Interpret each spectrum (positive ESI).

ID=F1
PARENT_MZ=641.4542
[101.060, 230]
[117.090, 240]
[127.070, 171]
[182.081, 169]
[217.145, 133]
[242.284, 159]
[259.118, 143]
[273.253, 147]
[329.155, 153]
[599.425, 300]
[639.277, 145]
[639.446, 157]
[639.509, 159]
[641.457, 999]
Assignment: Unassigned. RT = 8.3 min

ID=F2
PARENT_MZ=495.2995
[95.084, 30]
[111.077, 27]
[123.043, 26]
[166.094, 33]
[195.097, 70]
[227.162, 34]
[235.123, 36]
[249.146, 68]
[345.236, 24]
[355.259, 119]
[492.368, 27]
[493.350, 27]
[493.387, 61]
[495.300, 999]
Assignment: No confident match or formula. RT = 8.5 min

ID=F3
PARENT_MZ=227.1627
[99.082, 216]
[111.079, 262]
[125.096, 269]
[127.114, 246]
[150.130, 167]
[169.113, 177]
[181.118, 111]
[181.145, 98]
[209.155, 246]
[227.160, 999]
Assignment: No confident match or formula. RT = 9.0 min

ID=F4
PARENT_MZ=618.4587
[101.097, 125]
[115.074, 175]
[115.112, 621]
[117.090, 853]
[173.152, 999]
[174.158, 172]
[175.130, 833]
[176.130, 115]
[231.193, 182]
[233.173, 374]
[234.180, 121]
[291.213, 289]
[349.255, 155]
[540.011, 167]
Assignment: Unknown. RT = 9.1 min

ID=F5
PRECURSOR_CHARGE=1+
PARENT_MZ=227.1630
[99.042, 224]
[123.079, 334] C8H11O+ (loss of C5H12O2)
[125.056, 92]
[127.111, 999] C8H15O+ (loss of C5H8O2)
[149.131, 92] C11H17+ (loss of C2H6O3)
[164.018, 84]
[167.134, 255]
[169.122, 264] C10H17O2+ (loss of C3H6O)
[209.152, 590] C13H21O2+ (loss of H2O)
[209.189, 154]
Assignment: Best ion formula, uncertain: C13H23O3+. (p = 0.85). RT = 9.1 min

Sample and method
Organism: Homo sapiens
Mass spectrometer: maXis
Preparation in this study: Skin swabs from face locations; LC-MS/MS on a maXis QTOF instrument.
Sample metadata: time: day 1, 0 hours after first use; treatment: Colgate facial cleanser; material: facial skin swab
Dataset: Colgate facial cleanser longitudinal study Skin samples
